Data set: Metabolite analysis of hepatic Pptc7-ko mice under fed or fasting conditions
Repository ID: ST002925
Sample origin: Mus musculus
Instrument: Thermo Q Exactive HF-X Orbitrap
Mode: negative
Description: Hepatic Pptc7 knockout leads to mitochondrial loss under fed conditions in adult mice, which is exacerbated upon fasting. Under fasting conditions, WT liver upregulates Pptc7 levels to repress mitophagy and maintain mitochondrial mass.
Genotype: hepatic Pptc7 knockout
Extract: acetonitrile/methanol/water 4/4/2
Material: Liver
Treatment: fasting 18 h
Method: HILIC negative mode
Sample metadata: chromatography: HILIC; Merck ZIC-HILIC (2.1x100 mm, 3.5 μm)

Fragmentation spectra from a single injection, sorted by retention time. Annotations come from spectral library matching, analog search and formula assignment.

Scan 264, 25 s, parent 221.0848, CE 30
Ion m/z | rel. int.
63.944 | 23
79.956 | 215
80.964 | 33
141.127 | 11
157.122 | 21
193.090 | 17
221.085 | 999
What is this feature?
Ion formula C9H17O4S-; adduct and structure open.
Peak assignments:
  80.964: HO3S- (C9H16O lost)
  141.127: C9H17O- (SO3 lost)
  157.122: C9H17O2- (O2S lost)
  193.090: C8H17O3S- (CO lost)
  221.085: C9H17O4S- (precursor)

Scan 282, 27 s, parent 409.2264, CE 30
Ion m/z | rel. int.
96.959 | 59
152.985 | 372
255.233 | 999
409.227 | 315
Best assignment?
Ion formula C19H37O7S-; adduct and structure open. Likely class: Glycerolipids.
Peak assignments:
  96.959: HO4S-
  152.985: C3H5O5S-
  255.233: C16H31O2- (C3H6O5S lost)
  409.227: C19H37O7S- (precursor)

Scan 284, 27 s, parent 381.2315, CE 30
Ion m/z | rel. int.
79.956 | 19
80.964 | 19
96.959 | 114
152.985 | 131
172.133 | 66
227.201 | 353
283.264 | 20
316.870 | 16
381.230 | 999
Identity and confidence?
Ion C18H37O6S-, likely [M-H]- of C18H38O6S; structure open.
Peak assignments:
  80.964: HO3S-
  96.959: HO4S-
  152.985: C3H5O5S-
  227.201: C14H27O2- (C4H10O4S lost)
  283.264: C18H35O2- (H2O4S lost)
  381.230: C18H37O6S- (precursor)
Candidates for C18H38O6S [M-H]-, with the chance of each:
  CCCCCCCCCCCCCCCOCC(O)COS(=O)(=O)O (in silico) 0.05
  CCCCCCCCCCCCCCCOCC(CO)OS(=O)(=O)O (in silico) 0.05
  something else 0.90

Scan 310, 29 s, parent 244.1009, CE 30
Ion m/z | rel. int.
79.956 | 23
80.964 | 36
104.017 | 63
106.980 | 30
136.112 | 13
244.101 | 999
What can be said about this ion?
Ion formula C11H18NO3S-; adduct and structure open.
Peak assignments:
  80.964: HO3S- (C11H17N lost)
  104.017: C3H6NOS- (C8H12O2 lost)
  106.980: C2H3O3S- (C9H15N lost)
  136.112: C9H14N- (C2H4O3S lost)
  244.101: C11H18NO3S- (precursor)

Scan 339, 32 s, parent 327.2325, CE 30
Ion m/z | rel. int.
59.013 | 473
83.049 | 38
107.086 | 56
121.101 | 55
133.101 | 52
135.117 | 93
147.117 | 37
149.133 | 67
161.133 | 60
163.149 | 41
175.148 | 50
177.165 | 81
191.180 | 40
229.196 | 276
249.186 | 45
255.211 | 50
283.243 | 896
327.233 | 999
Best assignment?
C22H32O2, seen as [M-H]-: FA 22:6. Belongs to fatty acid.
Peak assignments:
  59.013: C2H3O2-
  83.049: C5H7O-
  107.086: C8H11-
  121.101: C9H13-
  133.101: C10H13- (C12H18O2 lost)
  135.117: C10H15- (C12H16O2 lost)
  147.117: C11H15- (C11H16O2 lost)
  149.133: C11H17- (C11H14O2 lost)
  161.133: C12H17- (C10H14O2 lost)
  163.149: C12H19- (C10H12O2 lost)
  175.148: C13H19- (C9H12O2 lost)
  177.165: C13H21- (C9H10O2 lost)
  191.180: C14H23- (C8H8O2 lost)
  229.196: C17H25- (C5H6O2 lost)
  255.211: C19H27- (C3H4O2 lost)
  283.243: C21H31- (CO2 lost)
  327.233: C22H31O2- (precursor)
